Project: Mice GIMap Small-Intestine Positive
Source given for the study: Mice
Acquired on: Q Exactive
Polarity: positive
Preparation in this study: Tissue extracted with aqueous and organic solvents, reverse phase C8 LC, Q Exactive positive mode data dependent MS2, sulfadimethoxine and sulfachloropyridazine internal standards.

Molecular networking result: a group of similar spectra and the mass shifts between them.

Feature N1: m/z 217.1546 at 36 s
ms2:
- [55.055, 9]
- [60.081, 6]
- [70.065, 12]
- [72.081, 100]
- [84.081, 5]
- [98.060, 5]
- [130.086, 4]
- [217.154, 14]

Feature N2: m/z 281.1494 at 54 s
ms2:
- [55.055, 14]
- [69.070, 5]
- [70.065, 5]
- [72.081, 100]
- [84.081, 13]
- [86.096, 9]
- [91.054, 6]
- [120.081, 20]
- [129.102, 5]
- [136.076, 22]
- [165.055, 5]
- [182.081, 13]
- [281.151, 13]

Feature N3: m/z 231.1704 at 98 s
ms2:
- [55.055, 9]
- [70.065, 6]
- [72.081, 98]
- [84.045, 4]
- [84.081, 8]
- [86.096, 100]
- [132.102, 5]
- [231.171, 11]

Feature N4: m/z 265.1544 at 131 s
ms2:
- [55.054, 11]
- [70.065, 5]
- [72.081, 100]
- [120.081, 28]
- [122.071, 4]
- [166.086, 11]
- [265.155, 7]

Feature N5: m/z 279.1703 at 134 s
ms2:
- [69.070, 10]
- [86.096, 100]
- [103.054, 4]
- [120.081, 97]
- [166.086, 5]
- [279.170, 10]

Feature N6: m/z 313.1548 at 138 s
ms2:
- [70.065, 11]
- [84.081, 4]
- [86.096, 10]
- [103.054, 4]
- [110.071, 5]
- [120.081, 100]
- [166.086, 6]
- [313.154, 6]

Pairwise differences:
N5 - N4: 14.016 (+CH2)
N6 - N4: 48.000 (+C4)
N4 - N1: 48.000 (+C4)
N2 - N4: 15.995 (+O)
N5 - N3: 48.000 (+C4)

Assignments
N4: C14H20N2O3, seen as [M+H]+. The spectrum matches Valylphenylalanine, CC(C)C(N)C(=O)NC(Cc1ccccc1)C(=O)O (MSI level 2). Class: Carboxylic acids and derivatives.
N5: Putatively H-Leu-Phe-OH (C15H22N2O3, [M+H]+): CC(C)CC(N)C(=O)NC(Cc1ccccc1)C(=O)O A positional isomer or stereoisomer could give the same spectrum. Belongs to Organic acids and derivatives > Carboxylic acids and derivatives.
N6: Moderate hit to Phe-Phe, NC(Cc1ccccc1)C(=O)NC(Cc1ccccc1)C(=O)O; C18H20N2O3 as [M+H]+. The formula is firmer than the structure. Belongs to Organic acids and derivatives / Carboxylic acids and derivatives.
N1: Ion C10H21N2O3+, likely [M+H]+ of C10H20N2O3; structure open. Class: Carboxylic acids and derivatives.
N2: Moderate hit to Val-Tyr, CC(C)C(N)C(=O)NC(Cc1ccc(O)cc1)C(=O)O; C14H20N2O4 as [M+H]+. The formula is firmer than the structure. Belongs to Carboxylic acids and derivatives.
N3: Ion C11H23N2O3+, likely [M+H]+ of C11H22N2O3; structure open. Class: Carboxylic acids and derivatives.
